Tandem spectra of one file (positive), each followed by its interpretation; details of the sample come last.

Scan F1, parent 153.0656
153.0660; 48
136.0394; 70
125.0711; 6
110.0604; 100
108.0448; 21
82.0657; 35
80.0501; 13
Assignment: C7H9N2O2+; most likely C7H8N2O2 as [M+H]+. No structure assigned. (p = 0.72). Retention time: 1.8 min.

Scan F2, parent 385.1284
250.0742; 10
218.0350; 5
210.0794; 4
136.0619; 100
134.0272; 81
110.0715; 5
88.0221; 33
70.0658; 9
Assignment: Putatively S-adenosylhomocysteine (C14H20N6O5S, [M+H]+): C(CSCC1OC(n2cnc3c(N)ncnc32)C(O)C1O)C(N)C(=O)O. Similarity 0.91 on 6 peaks. Retention time: 1.8 min.

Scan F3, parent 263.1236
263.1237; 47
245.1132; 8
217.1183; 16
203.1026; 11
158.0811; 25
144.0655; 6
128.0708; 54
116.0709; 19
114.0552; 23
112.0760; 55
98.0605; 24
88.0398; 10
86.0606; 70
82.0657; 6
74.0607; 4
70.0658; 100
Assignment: C10H19N2O6+; most likely C10H18N2O6 as [M+H]+. No structure assigned. (p = 0.99). Retention time: 1.9 min.

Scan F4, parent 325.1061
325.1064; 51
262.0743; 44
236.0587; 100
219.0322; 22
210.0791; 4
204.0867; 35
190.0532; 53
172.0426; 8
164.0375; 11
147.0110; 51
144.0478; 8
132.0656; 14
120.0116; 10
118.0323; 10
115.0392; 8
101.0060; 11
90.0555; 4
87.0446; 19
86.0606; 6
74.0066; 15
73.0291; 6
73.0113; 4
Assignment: C11H21N2O7S+; most likely C11H20N2O7S as [M+H]+. No structure assigned. (p = 0.94). Retention time: 1.9 min.

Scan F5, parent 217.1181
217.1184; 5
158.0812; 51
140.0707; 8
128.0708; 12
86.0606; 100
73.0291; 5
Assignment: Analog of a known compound (CC(O)CNC(CC(N)=O)C(=O)O); mass difference +26.0157, +C2H2. Likely C9H16N2O4, observed as [M+H]+. The link is tentative. Possibly an in-source product of F3. Retention time: 1.9 min.

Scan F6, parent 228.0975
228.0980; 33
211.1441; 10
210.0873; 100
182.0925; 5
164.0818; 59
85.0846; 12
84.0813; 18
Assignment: C9H14N3O4+; most likely C9H13N3O4 as [M+H]+. No structure assigned. (p = 0.97). Retention time: 1.9 min.

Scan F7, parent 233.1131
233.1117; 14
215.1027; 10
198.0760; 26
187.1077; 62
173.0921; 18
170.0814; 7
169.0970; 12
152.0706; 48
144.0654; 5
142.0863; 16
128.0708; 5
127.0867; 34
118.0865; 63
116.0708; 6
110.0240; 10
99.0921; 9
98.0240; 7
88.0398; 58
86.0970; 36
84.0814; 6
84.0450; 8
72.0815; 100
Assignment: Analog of aspartylleucine (CC(C)CC(NC(=O)C(N)CC(=O)O)C(=O)O); mass difference -14.0157, -CH2. Formula C9H16N2O5, [M+H]+. Likely change: one CH2 fewer (demethylated form or lower homolog). Treat the relationship as a lead only. Retention time: 1.9 min.

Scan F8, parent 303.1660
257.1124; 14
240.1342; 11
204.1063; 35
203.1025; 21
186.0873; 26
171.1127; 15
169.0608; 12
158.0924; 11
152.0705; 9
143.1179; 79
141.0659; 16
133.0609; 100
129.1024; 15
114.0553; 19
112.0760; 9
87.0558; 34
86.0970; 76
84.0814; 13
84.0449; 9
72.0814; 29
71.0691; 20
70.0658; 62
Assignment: C12H23N4O5+; most likely C12H22N4O5 as [M+H]+. No structure assigned. (p = 0.99). Retention time: 2.0 min.

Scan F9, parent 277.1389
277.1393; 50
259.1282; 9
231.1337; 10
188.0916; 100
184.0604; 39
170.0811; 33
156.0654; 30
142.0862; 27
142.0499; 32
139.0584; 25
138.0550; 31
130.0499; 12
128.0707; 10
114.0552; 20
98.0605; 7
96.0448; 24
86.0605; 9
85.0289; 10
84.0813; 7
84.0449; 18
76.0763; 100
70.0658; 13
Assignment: C11H21N2O6+; most likely C11H20N2O6 as [M+H]+. No structure assigned. (p = 0.97). Retention time: 2.0 min.

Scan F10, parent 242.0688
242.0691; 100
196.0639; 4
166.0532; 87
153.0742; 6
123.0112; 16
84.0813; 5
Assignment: C7H16NO6S+; most likely C7H15NO6S as [M+H]+. No structure assigned. (p = 0.92). Retention time: 2.0 min.

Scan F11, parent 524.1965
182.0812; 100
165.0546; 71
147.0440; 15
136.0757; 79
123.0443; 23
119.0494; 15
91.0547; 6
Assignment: Precursor ion composition C21H34NO14+; no structure assigned. Retention time: 2.0 min.

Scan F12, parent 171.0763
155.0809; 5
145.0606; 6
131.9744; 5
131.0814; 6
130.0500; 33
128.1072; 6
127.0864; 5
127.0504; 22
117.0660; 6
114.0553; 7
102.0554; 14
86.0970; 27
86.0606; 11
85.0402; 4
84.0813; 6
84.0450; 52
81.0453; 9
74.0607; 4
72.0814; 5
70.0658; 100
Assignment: Composition C7H11N2O3+; not identified further. (p = 0.99). Retention time: 2.1 min.

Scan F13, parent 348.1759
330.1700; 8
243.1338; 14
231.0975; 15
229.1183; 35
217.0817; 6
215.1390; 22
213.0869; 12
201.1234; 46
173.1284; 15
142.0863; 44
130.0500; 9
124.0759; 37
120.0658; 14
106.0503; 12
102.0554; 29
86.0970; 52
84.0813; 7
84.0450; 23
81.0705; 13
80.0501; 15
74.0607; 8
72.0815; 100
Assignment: C14H26N3O7+; most likely C14H25N3O7 as [M+H]+. No structure assigned. Class: Polypeptides. (p = 0.96). Retention time: 2.2 min.

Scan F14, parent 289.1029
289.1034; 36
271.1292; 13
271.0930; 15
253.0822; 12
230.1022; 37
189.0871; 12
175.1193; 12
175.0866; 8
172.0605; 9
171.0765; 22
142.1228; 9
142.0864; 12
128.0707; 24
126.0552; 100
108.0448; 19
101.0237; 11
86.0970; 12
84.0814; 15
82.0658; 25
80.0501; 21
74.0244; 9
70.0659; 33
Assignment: C11H17N2O7+; most likely C11H16N2O7 as [M+H]+. No structure assigned. (p = 0.90). Retention time: 2.2 min.

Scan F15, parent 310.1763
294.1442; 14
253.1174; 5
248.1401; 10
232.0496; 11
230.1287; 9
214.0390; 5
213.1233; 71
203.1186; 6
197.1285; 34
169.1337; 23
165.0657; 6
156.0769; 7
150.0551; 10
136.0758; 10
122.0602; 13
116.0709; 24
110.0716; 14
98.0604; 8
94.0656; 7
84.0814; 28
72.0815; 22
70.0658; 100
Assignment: C15H24N3O4+; most likely C15H23N3O4 as [M+H]+. No structure assigned. (p = 0.98). Retention time: 2.4 min.
Possible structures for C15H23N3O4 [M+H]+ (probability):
- Pro-Pro-Pro, O=C(O)C1CCCN1C(=O)C1CCCN1C(=O)C1CCCN1: 0.30
- none of these: 0.70

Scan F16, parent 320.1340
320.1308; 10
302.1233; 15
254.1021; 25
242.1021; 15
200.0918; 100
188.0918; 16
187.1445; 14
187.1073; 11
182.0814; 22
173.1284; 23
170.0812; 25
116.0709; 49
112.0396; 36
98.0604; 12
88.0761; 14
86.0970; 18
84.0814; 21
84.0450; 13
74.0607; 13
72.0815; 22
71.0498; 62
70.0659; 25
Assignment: Level 4: C13H22NO8+. Retention time: 2.4 min.

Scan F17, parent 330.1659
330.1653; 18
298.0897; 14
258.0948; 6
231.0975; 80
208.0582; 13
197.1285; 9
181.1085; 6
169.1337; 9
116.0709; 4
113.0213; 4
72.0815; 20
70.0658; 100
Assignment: C14H24N3O6+; most likely C14H23N3O6 as [M+H]+. No structure assigned. (p = 0.99). Retention time: 2.6 min.
Possible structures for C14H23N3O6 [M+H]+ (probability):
- Val-Pro-Asp, CC(C)C(N)C(=O)N1CCCC1C(=O)NC(CC(=O)O)C(=O)O: 0.43
- none of these: 0.57

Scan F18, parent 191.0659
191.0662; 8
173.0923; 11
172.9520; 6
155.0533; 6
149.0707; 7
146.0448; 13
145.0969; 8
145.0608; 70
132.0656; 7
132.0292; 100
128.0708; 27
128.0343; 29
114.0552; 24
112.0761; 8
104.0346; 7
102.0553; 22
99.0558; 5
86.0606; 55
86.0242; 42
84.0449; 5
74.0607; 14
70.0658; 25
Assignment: C6H11N2O5+; most likely C6H10N2O5 as [M+H]+. No structure assigned. (p = 0.98). Retention time: 2.6 min.
Possible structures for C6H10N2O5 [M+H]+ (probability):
- 4-amino-2-(carboxymethylamino)-4-oxobutanoic acid, NC(=O)CC(NCC(=O)O)C(=O)O (in silico): 0.19
- none of these: 0.81

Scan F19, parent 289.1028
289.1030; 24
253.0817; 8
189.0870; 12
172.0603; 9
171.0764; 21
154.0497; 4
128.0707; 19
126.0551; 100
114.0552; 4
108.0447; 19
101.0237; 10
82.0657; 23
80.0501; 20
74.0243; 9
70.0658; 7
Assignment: C11H17N2O7+; most likely C11H16N2O7 as [M+H]+. No structure assigned. (p = 0.93). Retention time: 2.6 min.

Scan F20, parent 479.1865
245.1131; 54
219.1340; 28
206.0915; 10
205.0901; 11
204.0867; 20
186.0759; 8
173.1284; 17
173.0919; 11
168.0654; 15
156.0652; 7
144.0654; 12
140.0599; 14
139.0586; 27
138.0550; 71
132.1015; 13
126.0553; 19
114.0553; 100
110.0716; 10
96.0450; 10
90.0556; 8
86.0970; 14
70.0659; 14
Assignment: Composition C19H31N2O12+; not identified further. (p = 0.93). Retention time: 2.7 min.

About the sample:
Organism: Streptomyces clavuligerus
Acquired on: Q Exactive
Genotype: nocE overexpression
Extract: methanol
Project: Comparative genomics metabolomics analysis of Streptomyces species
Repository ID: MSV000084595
